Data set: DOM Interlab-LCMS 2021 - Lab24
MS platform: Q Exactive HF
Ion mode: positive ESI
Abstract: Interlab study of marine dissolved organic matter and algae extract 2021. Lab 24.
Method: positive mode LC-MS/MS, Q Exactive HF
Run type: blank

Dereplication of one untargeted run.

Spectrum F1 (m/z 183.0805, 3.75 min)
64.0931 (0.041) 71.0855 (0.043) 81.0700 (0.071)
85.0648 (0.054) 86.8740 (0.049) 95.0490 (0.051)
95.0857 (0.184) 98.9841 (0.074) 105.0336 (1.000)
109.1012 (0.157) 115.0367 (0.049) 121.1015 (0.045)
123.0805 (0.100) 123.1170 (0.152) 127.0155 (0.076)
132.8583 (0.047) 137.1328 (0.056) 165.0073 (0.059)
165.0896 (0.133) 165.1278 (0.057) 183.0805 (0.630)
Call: C13H11O+; most likely C13H10O as [M+H]+. No structure assigned.
Ranked candidates for C13H10O [M+H]+: Benzophenone, O=C(c1ccccc1)c1ccccc1 35%; other 65%
Annotated peaks: m/z 183.0805 precursor; m/z 105.0336 C7H5O+ loss of C6H6; m/z 95.0490 C6H7O+ loss of C7H4

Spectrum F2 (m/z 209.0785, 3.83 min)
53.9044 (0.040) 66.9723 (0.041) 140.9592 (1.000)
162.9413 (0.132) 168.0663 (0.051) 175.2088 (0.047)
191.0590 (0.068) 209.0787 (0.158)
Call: Unknown.

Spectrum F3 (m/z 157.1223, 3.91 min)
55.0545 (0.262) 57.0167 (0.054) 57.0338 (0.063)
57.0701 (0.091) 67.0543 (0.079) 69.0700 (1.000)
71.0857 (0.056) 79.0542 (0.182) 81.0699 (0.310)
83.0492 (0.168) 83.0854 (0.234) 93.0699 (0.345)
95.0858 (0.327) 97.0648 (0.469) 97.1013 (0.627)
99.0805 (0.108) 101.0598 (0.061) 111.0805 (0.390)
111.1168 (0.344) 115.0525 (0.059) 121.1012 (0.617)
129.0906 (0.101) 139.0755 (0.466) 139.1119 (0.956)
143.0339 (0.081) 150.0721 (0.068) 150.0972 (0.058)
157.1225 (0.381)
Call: C9H17O2+; most likely C9H16O2 as [M+H]+. No structure assigned. Class: Lactones.
Ranked candidates for C9H16O2 [M+H]+: Hept-trans-2-en-1-yl acetate, CCCCC=CCOC(C)=O 3%; hex-2-en-1-yl propanoate, CCCC=CCOC(=O)CC 3%; Delta-nonalactone, CCCCC1CCCC(=O)O1 3%; Allyl hexanoate, C=CCOC(=O)CCCCC 3%; other 88%
Annotated peaks: m/z 157.1225 precursor; m/z 139.1119 C9H15O+ loss of H2O; m/z 129.0906 C7H13O2+ loss of C2H4; m/z 121.1012 C9H13+ loss of 2 H2O; m/z 111.1168 C8H15+ loss of CH2O2; m/z 111.0805 C7H11O+ loss of C2H6O; m/z 101.0598 C5H9O2+ loss of C4H8; m/z 99.0805 C6H11O+ loss of C3H6O; m/z 97.1013 C7H13+ loss of C2H4O2; m/z 97.0648 C6H9O+ loss of C3H8O; m/z 95.0858 C7H11+ loss of C2H6O2; m/z 93.0699 C7H9+ loss of C2H8O2; m/z 83.0854 C6H11+ loss of C3H6O2; m/z 83.0492 C5H7O+ loss of C4H10O; m/z 81.0699 C6H9+ loss of C3H8O2; m/z 79.0542 C6H7+ loss of C3H10O2; m/z 71.0857 C5H11+ loss of C4H6O2; m/z 69.0700 C5H9+ loss of C4H8O2; m/z 67.0543 C5H7+ loss of C4H10O2; m/z 57.0701 C4H9+ loss of C5H8O2; m/z 57.0338 C3H5O+ loss of C6H12O; m/z 55.0545 C4H7+ loss of C5H10O2

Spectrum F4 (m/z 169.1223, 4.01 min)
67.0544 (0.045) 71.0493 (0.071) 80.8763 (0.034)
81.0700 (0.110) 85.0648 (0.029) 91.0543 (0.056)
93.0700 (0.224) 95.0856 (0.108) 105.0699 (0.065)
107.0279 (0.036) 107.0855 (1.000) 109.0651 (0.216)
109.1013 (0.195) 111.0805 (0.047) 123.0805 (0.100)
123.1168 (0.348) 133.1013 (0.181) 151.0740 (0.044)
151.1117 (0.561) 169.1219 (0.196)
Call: C10H17O2+; most likely C10H16O2 as [M+H]+. No structure assigned.
Annotated peaks: m/z 169.1219 precursor; m/z 151.1117 C10H15O+ loss of H2O; m/z 133.1013 C10H13+ loss of 2 H2O; m/z 123.1168 C9H15+ loss of CH2O2; m/z 123.0805 C8H11O+ loss of C2H6O; m/z 111.0805 C7H11O+ loss of C3H6O; m/z 109.1013 C8H13+ loss of C2H4O2; m/z 109.0651 C7H9O+ loss of C3H8O; m/z 107.0855 C8H11+ loss of C2H6O2; m/z 105.0699 C8H9+ loss of C2H8O2; m/z 95.0856 C7H11+ loss of C3H6O2; m/z 93.0700 C7H9+ loss of C3H8O2; m/z 91.0543 C7H7+ loss of C3H10O2; m/z 81.0700 C6H9+ loss of C4H8O2; m/z 71.0493 C4H7O+ loss of C6H10O; m/z 67.0544 C5H7+ loss of C5H10O2

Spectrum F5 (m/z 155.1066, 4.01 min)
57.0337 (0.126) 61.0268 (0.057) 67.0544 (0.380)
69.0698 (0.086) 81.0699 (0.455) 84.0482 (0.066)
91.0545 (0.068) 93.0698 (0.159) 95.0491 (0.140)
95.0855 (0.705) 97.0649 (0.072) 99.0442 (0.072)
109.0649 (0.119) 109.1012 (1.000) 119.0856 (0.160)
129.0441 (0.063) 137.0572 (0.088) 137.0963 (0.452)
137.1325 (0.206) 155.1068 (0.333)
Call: C9H15O2+; most likely C9H14O2 as [M+H]+. No structure assigned.
Ranked candidates for C9H14O2 [M+H]+: 5-pent-1-enyloxolan-2-one, CCCC=CC1CCC(=O)O1 18%; other 82%
Annotated peaks: m/z 155.1068 precursor; m/z 137.0963 C9H13O+ loss of H2O; m/z 119.0856 C9H11+ loss of 2 H2O; m/z 109.1012 C8H13+ loss of CH2O2; m/z 109.0649 C7H9O+ loss of C2H6O; m/z 99.0442 C5H7O2+ loss of C4H8; m/z 97.0649 C6H9O+ loss of C3H6O; m/z 95.0855 C7H11+ loss of C2H4O2; m/z 95.0491 C6H7O+ loss of C3H8O; m/z 93.0698 C7H9+ loss of C2H6O2; m/z 91.0545 C7H7+ loss of C2H8O2; m/z 81.0699 C6H9+ loss of C3H6O2; m/z 69.0698 C5H9+ loss of C4H6O2; m/z 67.0544 C5H7+ loss of C4H8O2; m/z 57.0337 C3H5O+ loss of C6H10O

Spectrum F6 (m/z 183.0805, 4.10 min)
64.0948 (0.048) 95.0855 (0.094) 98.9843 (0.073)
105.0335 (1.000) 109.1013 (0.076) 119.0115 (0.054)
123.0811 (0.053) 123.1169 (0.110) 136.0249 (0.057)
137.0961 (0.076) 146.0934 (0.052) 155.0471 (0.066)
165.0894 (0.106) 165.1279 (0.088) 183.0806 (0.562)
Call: C13H11O+; most likely C13H10O as [M+H]+. No structure assigned.
Ranked candidates for C13H10O [M+H]+: Benzophenone, O=C(c1ccccc1)c1ccccc1 34%; other 66%
Annotated peaks: m/z 183.0806 precursor; m/z 105.0335 C7H5O+ loss of C6H6

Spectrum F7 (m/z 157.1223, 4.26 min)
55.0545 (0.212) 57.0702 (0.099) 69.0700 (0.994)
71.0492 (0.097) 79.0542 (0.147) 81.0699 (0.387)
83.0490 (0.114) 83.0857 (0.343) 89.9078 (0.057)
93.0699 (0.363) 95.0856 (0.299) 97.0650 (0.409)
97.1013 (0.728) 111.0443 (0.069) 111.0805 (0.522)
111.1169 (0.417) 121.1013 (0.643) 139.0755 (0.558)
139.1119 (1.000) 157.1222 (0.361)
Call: C9H17O2+; most likely C9H16O2 as [M+H]+. No structure assigned. Class: Lactones.
Ranked candidates for C9H16O2 [M+H]+: Delta-nonalactone, CCCCC1CCCC(=O)O1 10%; Allyl hexanoate, C=CCOC(=O)CCCCC 8%; Hept-trans-2-en-1-yl acetate, CCCCC=CCOC(C)=O 6%; 8-ethyloxocan-2-one, CCC1CCCCCC(=O)O1 6%; -Nonanolactone, CCCCCC1CCC(=O)O1 5%; other 65%
Annotated peaks: m/z 157.1222 precursor; m/z 139.1119 C9H15O+ loss of H2O; m/z 121.1013 C9H13+ loss of 2 H2O; m/z 111.1169 C8H15+ loss of CH2O2; m/z 111.0805 C7H11O+ loss of C2H6O; m/z 97.1013 C7H13+ loss of C2H4O2; m/z 97.0650 C6H9O+ loss of C3H8O; m/z 95.0856 C7H11+ loss of C2H6O2; m/z 93.0699 C7H9+ loss of C2H8O2; m/z 83.0857 C6H11+ loss of C3H6O2; m/z 83.0490 C5H7O+ loss of C4H10O; m/z 81.0699 C6H9+ loss of C3H8O2; m/z 79.0542 C6H7+ loss of C3H10O2; m/z 71.0492 C4H7O+ loss of C5H10O; m/z 69.0700 C5H9+ loss of C4H8O2; m/z 57.0702 C4H9+ loss of C5H8O2; m/z 55.0545 C4H7+ loss of C5H10O2

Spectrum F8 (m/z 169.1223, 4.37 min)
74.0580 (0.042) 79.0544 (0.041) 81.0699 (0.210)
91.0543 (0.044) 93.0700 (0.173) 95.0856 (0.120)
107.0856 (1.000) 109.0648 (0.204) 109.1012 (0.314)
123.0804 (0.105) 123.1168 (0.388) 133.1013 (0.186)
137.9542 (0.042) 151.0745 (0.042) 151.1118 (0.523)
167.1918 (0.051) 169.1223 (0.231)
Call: C10H17O2+; most likely C10H16O2 as [M+H]+. No structure assigned.
Annotated peaks: m/z 169.1223 precursor; m/z 151.1118 C10H15O+ loss of H2O; m/z 133.1013 C10H13+ loss of 2 H2O; m/z 123.1168 C9H15+ loss of CH2O2; m/z 123.0804 C8H11O+ loss of C2H6O; m/z 109.1012 C8H13+ loss of C2H4O2; m/z 109.0648 C7H9O+ loss of C3H8O; m/z 107.0856 C8H11+ loss of C2H6O2; m/z 95.0856 C7H11+ loss of C3H6O2; m/z 93.0700 C7H9+ loss of C3H8O2; m/z 91.0543 C7H7+ loss of C3H10O2; m/z 81.0699 C6H9+ loss of C4H8O2; m/z 79.0544 C6H7+ loss of C4H10O2

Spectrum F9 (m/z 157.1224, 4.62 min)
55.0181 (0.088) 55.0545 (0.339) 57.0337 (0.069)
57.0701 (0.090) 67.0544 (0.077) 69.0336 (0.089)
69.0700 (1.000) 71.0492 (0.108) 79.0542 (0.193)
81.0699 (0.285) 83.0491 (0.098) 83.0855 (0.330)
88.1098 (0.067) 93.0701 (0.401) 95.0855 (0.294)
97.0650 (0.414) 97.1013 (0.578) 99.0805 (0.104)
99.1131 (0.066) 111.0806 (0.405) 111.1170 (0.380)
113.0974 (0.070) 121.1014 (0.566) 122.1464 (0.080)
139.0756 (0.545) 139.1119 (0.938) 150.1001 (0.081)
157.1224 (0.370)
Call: C9H17O2+; most likely C9H16O2 as [M+H]+. No structure assigned. Class: Lactones.
Ranked candidates for C9H16O2 [M+H]+: Hept-trans-2-en-1-yl acetate, CCCCC=CCOC(C)=O 3%; hex-2-en-1-yl propanoate, CCCC=CCOC(=O)CC 3%; Delta-nonalactone, CCCCC1CCCC(=O)O1 3%; Allyl hexanoate, C=CCOC(=O)CCCCC 3%; other 88%
Annotated peaks: m/z 157.1224 precursor; m/z 139.1119 C9H15O+ loss of H2O; m/z 121.1014 C9H13+ loss of 2 H2O; m/z 111.1170 C8H15+ loss of CH2O2; m/z 111.0806 C7H11O+ loss of C2H6O; m/z 99.0805 C6H11O+ loss of C3H6O; m/z 97.1013 C7H13+ loss of C2H4O2; m/z 97.0650 C6H9O+ loss of C3H8O; m/z 95.0855 C7H11+ loss of C2H6O2; m/z 93.0701 C7H9+ loss of C2H8O2; m/z 83.0855 C6H11+ loss of C3H6O2; m/z 83.0491 C5H7O+ loss of C4H10O; m/z 81.0699 C6H9+ loss of C3H8O2; m/z 79.0542 C6H7+ loss of C3H10O2; m/z 71.0492 C4H7O+ loss of C5H10O; m/z 69.0700 C5H9+ loss of C4H8O2; m/z 69.0336 C4H5O+ loss of C5H12O; m/z 67.0544 C5H7+ loss of C4H10O2; m/z 57.0701 C4H9+ loss of C5H8O2; m/z 57.0337 C3H5O+ loss of C6H12O; m/z 55.0545 C4H7+ loss of C5H10O2; m/z 55.0181 C3H3O+ loss of C6H14O

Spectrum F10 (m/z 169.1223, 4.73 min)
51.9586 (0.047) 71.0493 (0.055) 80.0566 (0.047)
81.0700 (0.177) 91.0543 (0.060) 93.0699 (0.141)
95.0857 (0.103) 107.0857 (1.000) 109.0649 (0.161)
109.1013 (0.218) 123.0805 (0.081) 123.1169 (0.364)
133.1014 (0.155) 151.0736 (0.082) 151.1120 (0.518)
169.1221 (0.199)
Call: C10H17O2+; most likely C10H16O2 as [M+H]+. No structure assigned.
Annotated peaks: m/z 169.1221 precursor; m/z 151.1120 C10H15O+ loss of H2O; m/z 133.1014 C10H13+ loss of 2 H2O; m/z 123.1169 C9H15+ loss of CH2O2; m/z 123.0805 C8H11O+ loss of C2H6O; m/z 109.1013 C8H13+ loss of C2H4O2; m/z 109.0649 C7H9O+ loss of C3H8O; m/z 107.0857 C8H11+ loss of C2H6O2; m/z 95.0857 C7H11+ loss of C3H6O2; m/z 93.0699 C7H9+ loss of C3H8O2; m/z 91.0543 C7H7+ loss of C3H10O2; m/z 81.0700 C6H9+ loss of C4H8O2; m/z 71.0493 C4H7O+ loss of C6H10O

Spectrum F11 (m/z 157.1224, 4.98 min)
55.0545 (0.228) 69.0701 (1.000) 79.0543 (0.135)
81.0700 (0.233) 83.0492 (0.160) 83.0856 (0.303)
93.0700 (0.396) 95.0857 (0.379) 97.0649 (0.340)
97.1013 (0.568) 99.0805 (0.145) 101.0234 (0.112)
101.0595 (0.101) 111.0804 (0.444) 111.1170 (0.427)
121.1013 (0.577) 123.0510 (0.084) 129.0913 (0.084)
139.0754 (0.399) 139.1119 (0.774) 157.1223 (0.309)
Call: C9H17O2+; most likely C9H16O2 as [M+H]+. No structure assigned. Class: Lactones.
Ranked candidates for C9H16O2 [M+H]+: Hept-trans-2-en-1-yl acetate, CCCCC=CCOC(C)=O 3%; hex-2-en-1-yl propanoate, CCCC=CCOC(=O)CC 3%; Delta-nonalactone, CCCCC1CCCC(=O)O1 3%; Allyl hexanoate, C=CCOC(=O)CCCCC 3%; other 88%
Annotated peaks: m/z 157.1223 precursor; m/z 139.1119 C9H15O+ loss of H2O; m/z 129.0913 C7H13O2+ loss of C2H4; m/z 121.1013 C9H13+ loss of 2 H2O; m/z 111.1170 C8H15+ loss of CH2O2; m/z 111.0804 C7H11O+ loss of C2H6O; m/z 101.0595 C5H9O2+ loss of C4H8; m/z 99.0805 C6H11O+ loss of C3H6O; m/z 97.1013 C7H13+ loss of C2H4O2; m/z 97.0649 C6H9O+ loss of C3H8O; m/z 95.0857 C7H11+ loss of C2H6O2; m/z 93.0700 C7H9+ loss of C2H8O2; m/z 83.0856 C6H11+ loss of C3H6O2; m/z 83.0492 C5H7O+ loss of C4H10O; m/z 81.0700 C6H9+ loss of C3H8O2; m/z 79.0543 C6H7+ loss of C3H10O2; m/z 69.0701 C5H9+ loss of C4H8O2; m/z 55.0545 C4H7+ loss of C5H10O2

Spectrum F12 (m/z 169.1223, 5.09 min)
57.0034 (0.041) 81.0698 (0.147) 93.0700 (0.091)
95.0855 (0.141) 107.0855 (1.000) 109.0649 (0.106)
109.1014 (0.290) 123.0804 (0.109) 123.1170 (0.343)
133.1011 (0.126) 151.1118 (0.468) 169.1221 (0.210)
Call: C10H17O2+; most likely C10H16O2 as [M+H]+. No structure assigned.
Annotated peaks: m/z 169.1221 precursor; m/z 151.1118 C10H15O+ loss of H2O; m/z 133.1011 C10H13+ loss of 2 H2O; m/z 123.1170 C9H15+ loss of CH2O2; m/z 123.0804 C8H11O+ loss of C2H6O; m/z 109.1014 C8H13+ loss of C2H4O2; m/z 109.0649 C7H9O+ loss of C3H8O; m/z 107.0855 C8H11+ loss of C2H6O2; m/z 95.0855 C7H11+ loss of C3H6O2; m/z 93.0700 C7H9+ loss of C3H8O2; m/z 81.0698 C6H9+ loss of C4H8O2

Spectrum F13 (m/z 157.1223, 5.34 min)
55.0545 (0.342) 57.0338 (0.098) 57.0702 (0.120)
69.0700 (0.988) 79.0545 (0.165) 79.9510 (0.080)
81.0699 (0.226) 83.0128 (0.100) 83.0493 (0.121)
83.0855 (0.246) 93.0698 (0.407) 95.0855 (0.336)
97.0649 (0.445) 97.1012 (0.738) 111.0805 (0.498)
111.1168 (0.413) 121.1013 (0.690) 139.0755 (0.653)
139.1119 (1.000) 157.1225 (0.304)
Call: C9H17O2+; most likely C9H16O2 as [M+H]+. No structure assigned. Class: Lactones.
Ranked candidates for C9H16O2 [M+H]+: Hept-trans-2-en-1-yl acetate, CCCCC=CCOC(C)=O 3%; hex-2-en-1-yl propanoate, CCCC=CCOC(=O)CC 3%; Delta-nonalactone, CCCCC1CCCC(=O)O1 3%; Allyl hexanoate, C=CCOC(=O)CCCCC 3%; other 88%
Annotated peaks: m/z 157.1225 precursor; m/z 139.1119 C9H15O+ loss of H2O; m/z 121.1013 C9H13+ loss of 2 H2O; m/z 111.1168 C8H15+ loss of CH2O2; m/z 111.0805 C7H11O+ loss of C2H6O; m/z 97.1012 C7H13+ loss of C2H4O2; m/z 97.0649 C6H9O+ loss of C3H8O; m/z 95.0855 C7H11+ loss of C2H6O2; m/z 93.0698 C7H9+ loss of C2H8O2; m/z 83.0855 C6H11+ loss of C3H6O2; m/z 83.0493 C5H7O+ loss of C4H10O; m/z 81.0699 C6H9+ loss of C3H8O2; m/z 79.0545 C6H7+ loss of C3H10O2; m/z 69.0700 C5H9+ loss of C4H8O2; m/z 57.0702 C4H9+ loss of C5H8O2; m/z 57.0338 C3H5O+ loss of C6H12O; m/z 55.0545 C4H7+ loss of C5H10O2

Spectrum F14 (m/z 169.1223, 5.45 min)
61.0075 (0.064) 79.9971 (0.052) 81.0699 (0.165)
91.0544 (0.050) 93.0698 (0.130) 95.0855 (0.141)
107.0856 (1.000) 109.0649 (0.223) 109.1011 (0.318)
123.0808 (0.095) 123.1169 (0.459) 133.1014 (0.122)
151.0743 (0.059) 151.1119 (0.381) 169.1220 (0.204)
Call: C10H17O2+; most likely C10H16O2 as [M+H]+. No structure assigned.
Annotated peaks: m/z 169.1220 precursor; m/z 151.1119 C10H15O+ loss of H2O; m/z 133.1014 C10H13+ loss of 2 H2O; m/z 123.1169 C9H15+ loss of CH2O2; m/z 123.0808 C8H11O+ loss of C2H6O; m/z 109.1011 C8H13+ loss of C2H4O2; m/z 109.0649 C7H9O+ loss of C3H8O; m/z 107.0856 C8H11+ loss of C2H6O2; m/z 95.0855 C7H11+ loss of C3H6O2; m/z 93.0698 C7H9+ loss of C3H8O2; m/z 91.0544 C7H7+ loss of C3H10O2; m/z 81.0699 C6H9+ loss of C4H8O2

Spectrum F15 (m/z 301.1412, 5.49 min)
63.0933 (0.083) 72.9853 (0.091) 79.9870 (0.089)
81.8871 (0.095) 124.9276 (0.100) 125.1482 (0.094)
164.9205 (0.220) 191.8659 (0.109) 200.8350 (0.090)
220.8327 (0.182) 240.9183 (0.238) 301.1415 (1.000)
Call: Unknown.

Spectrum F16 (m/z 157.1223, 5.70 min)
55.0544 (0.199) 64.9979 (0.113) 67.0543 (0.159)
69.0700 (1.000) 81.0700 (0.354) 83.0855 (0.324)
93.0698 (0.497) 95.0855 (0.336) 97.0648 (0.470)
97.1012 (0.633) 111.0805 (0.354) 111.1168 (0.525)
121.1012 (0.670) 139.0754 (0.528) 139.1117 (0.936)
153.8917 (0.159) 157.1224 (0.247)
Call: C9H17O2+; most likely C9H16O2 as [M+H]+. No structure assigned. Class: Lactones.
Ranked candidates for C9H16O2 [M+H]+: Hept-trans-2-en-1-yl acetate, CCCCC=CCOC(C)=O 3%; hex-2-en-1-yl propanoate, CCCC=CCOC(=O)CC 3%; Delta-nonalactone, CCCCC1CCCC(=O)O1 3%; Allyl hexanoate, C=CCOC(=O)CCCCC 3%; other 88%
Annotated peaks: m/z 157.1224 precursor; m/z 139.1117 C9H15O+ loss of H2O; m/z 121.1012 C9H13+ loss of 2 H2O; m/z 111.1168 C8H15+ loss of CH2O2; m/z 111.0805 C7H11O+ loss of C2H6O; m/z 97.1012 C7H13+ loss of C2H4O2; m/z 97.0648 C6H9O+ loss of C3H8O; m/z 95.0855 C7H11+ loss of C2H6O2; m/z 93.0698 C7H9+ loss of C2H8O2; m/z 83.0855 C6H11+ loss of C3H6O2; m/z 81.0700 C6H9+ loss of C3H8O2; m/z 69.0700 C5H9+ loss of C4H8O2; m/z 67.0543 C5H7+ loss of C4H10O2; m/z 55.0544 C4H7+ loss of C5H10O2

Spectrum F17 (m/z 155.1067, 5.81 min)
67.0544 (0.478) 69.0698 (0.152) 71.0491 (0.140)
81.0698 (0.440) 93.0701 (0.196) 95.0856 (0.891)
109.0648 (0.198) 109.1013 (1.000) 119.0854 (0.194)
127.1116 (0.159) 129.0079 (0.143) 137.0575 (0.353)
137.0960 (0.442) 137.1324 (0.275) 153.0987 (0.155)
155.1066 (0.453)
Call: C9H15O2+; most likely C9H14O2 as [M+H]+. No structure assigned.
Ranked candidates for C9H14O2 [M+H]+: 5-pent-1-enyloxolan-2-one, CCCC=CC1CCC(=O)O1 17%; other 83%
Annotated peaks: m/z 155.1066 precursor; m/z 137.0960 C9H13O+ loss of H2O; m/z 127.1116 C8H15O+ loss of CO; m/z 119.0854 C9H11+ loss of 2 H2O; m/z 109.1013 C8H13+ loss of CH2O2; m/z 109.0648 C7H9O+ loss of C2H6O; m/z 95.0856 C7H11+ loss of C2H4O2; m/z 93.0701 C7H9+ loss of C2H6O2; m/z 81.0698 C6H9+ loss of C3H6O2; m/z 71.0491 C4H7O+ loss of C5H8O; m/z 69.0698 C5H9+ loss of C4H6O2; m/z 67.0544 C5H7+ loss of C4H8O2

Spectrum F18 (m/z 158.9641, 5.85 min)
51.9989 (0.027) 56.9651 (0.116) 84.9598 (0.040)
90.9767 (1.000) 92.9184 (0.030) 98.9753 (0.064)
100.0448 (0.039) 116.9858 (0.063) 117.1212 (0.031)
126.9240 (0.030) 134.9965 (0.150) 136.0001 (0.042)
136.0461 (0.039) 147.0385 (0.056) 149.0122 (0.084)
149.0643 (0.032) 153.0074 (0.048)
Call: No confident match or formula.

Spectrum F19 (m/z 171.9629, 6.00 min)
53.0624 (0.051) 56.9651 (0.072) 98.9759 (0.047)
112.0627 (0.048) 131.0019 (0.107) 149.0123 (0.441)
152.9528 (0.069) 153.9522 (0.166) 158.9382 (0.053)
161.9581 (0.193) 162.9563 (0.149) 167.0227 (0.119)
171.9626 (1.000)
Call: No confident match or formula.

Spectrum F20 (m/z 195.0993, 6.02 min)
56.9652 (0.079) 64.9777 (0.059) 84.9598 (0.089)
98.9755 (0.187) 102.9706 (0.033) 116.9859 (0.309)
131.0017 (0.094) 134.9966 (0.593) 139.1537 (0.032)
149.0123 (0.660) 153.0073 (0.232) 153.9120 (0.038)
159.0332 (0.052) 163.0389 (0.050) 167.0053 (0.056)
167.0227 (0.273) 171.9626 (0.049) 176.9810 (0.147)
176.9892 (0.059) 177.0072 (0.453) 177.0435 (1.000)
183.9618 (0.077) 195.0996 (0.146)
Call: No annotation.

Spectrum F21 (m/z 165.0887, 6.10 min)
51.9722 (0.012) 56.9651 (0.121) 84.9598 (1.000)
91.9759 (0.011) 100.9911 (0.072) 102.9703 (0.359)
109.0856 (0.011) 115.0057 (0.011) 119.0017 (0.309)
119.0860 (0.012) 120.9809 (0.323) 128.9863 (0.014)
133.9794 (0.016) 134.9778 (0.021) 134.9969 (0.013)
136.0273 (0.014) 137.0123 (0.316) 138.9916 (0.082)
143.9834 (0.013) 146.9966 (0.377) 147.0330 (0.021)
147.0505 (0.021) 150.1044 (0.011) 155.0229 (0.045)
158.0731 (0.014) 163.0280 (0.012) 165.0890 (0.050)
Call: Unassigned.

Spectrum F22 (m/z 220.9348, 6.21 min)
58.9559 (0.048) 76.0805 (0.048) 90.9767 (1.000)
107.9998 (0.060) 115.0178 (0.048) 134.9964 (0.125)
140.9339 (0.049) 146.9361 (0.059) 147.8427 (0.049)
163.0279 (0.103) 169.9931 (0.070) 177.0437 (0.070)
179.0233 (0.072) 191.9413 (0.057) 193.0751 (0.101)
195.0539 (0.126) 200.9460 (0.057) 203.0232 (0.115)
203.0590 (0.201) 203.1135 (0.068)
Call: Not annotated.
